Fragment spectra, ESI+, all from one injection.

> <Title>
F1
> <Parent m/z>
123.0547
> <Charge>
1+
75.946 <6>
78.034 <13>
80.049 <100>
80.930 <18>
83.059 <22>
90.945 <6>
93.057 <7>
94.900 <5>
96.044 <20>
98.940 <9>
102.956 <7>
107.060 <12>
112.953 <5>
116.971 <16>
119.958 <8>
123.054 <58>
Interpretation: Best structure, with high confidence: Nicotinamide, NC(=O)c1cccnc1 (C6H6N2O, [M+H]+). Confidence 0.91. Retention time: 533 s.
Ranked candidates for C6H6N2O [M+H]+: Nicotinamide, NC(=O)c1cccnc1, p=0.91 | something else, p=0.09
Annotated peaks: 78.034 = C5H4N+ loss of CH3NO | 80.049 = C5H6N+ loss of HNCO | 96.044 = C5H6NO+ loss of HCN | 123.054 = C6H7N2O+ precursor

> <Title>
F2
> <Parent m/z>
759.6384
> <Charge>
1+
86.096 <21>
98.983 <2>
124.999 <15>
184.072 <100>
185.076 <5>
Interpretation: sphingomyelin; SM 38:1;O2; C43H87N2O6P; [M+H]+. Sum composition; the individual chains are not resolved. Retention time: 523 s.
Annotated peaks: 86.096 = C5H12N+

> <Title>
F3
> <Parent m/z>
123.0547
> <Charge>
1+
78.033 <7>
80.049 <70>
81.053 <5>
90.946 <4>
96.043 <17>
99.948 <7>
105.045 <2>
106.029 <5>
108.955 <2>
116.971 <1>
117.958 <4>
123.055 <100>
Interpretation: Best structure, with high confidence: Nicotinamide, NC(=O)c1cccnc1 (C6H6N2O, [M+H]+). Class: Pyridines and derivatives. Confidence 0.96. Retention time: 562 s.
Ranked candidates for C6H6N2O [M+H]+: Nicotinamide, NC(=O)c1cccnc1, p=0.96 | something else, p=0.04
Annotated peaks: 78.033 = C5H4N+ loss of CH3NO | 80.049 = C5H6N+ loss of HNCO | 96.043 = C5H6NO+ loss of HCN | 106.029 = C6H4NO+ loss of NH3 | 123.055 = C6H7N2O+ precursor

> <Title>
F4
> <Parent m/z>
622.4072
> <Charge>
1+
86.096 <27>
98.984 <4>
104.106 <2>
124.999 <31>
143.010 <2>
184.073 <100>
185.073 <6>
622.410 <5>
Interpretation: Ion C31H61NO9P+, likely [M]+ of C31H61NO9P; structure open. Class: Glycerophospholipids. Confidence 0.95. Retention time: 527 s.
Annotated peaks: 86.096 = C5H12N+ | 98.984 = H4O4P+ | 622.410 = C31H61NO9P+ precursor

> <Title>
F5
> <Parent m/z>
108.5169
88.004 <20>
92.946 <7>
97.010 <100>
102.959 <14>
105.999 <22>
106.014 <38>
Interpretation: Not annotated. Retention time: 532 s.

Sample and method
Source: Mus musculus
MS platform: maXis
Study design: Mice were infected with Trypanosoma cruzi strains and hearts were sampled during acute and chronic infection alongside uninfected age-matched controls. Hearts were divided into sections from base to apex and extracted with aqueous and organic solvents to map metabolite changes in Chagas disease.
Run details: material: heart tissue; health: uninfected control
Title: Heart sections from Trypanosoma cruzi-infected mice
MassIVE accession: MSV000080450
